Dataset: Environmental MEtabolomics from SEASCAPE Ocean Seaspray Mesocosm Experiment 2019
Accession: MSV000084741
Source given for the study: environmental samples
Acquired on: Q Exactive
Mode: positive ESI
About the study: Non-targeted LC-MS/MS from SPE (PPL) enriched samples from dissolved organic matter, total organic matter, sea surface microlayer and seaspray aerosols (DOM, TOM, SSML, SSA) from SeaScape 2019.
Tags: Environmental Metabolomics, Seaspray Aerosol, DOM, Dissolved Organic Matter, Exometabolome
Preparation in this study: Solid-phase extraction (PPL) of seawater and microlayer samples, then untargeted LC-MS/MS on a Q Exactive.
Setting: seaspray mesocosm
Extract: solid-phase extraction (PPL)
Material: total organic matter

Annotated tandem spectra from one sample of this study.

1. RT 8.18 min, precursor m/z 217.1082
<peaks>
171.1168 1,
172.0868 100 C10H10N3+ (CH3NO lost),
174.1024 3,
190.0974 18 C10H12N3O+ (HCN lost),
200.0820 1,
217.1080 79 C11H13N4O+ (precursor)
</peaks>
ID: C11H13N4O+; most likely C11H12N4O as [M+H]+. No structure assigned.

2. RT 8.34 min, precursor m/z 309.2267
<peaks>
57.0333 7 C3H5O+,
59.0489 100 C3H7O+,
69.0697 11 C5H9+,
100.1123 3,
104.0704 10,
116.0702 5,
117.0909 23 C6H13O2+,
170.1178 5,
171.1207 4,
172.1332 6,
183.0295 4,
203.1072 4,
217.1237 4,
231.1023 4,
234.0311 13,
239.1850 4,
241.1997 10,
249.1133 4,
264.0433 4,
265.0618 6,
291.1244 6,
309.2266 5 C15H33O6+ (precursor)
</peaks>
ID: C15H33O6+; most likely C15H32O6 as [M+H]+. No structure assigned. Class: Organooxygen compounds.
Structure candidates for C15H32O6 [M+H]+, most likely first: 0.30 PPG (5), CC(O)COC(C)COC(C)COC(C)COC(C)CO; 0.21 CC(O)COC(C)COCC(C)OCC(C)OCC(C)O; 0.49 something else

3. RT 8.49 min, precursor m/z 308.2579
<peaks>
69.0696 93 C5H9+,
70.0730 5,
84.0805 6 C5H10N+,
86.0598 7 C4H8NO+,
87.0438 13 C4H7O2+,
98.0598 17 C5H8NO+,
102.0547 14 C4H8NO2+,
104.0704 100 C4H10NO2+,
116.0704 62 C5H10NO2+,
152.1070 7 C9H14NO+,
166.1590 13 C11H20N+,
170.1175 90 C9H16NO2+,
171.1211 8,
172.1331 73 C9H18NO2+,
173.1366 7,
184.1331 20 C10H18NO2+,
238.1801 43 C14H24NO2+ (C5H10 lost),
239.1830 6,
240.1957 83 C14H26NO2+ (C5H8 lost),
241.1990 12,
265.0609 3,
308.2581 17 C19H34NO2+ (precursor)
</peaks>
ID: Ion formula C19H34NO2+; adduct and structure open.

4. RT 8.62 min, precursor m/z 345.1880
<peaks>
215.1254 1,
273.1674 75 C12H26NaO5+ (C3H4O2 lost),
274.1708 9,
345.1884 100 C15H30NaO7+ (precursor)
</peaks>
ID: C15H30NaO7+; most likely C15H30O7 as [M+Na]+. No structure assigned.
Structure candidates for C15H30O7 [M+Na]+, most likely first: 0.22 CC(O)COC(C)COC(C)COC(C)COCCC(=O)O; 0.12 CC(O)COC(C)COC(C)COC(C)COC(C)C(=O)O (in silico); 0.07 CCCCOCCOCCOCCOCCOCCC(=O)O; 0.59 something else

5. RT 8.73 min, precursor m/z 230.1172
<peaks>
72.0411 10,
72.0452 67 C3H6NO+,
115.0389 4,
116.1079 2,
157.0647 4,
160.0756 2,
174.0920 2,
185.0596 100 C12H9O2+ (C2H7N lost),
188.1067 2,
198.1127 3,
202.0862 5 C12H12NO2+ (C2H4 lost),
202.1220 15 C13H16NO+ (CO lost),
212.0713 2,
212.1074 3,
215.0839 2,
230.1167 58 C14H16NO2+ (precursor)
</peaks>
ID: C14H16NO2+; most likely C14H15NO2 as [M+H]+. No structure assigned.
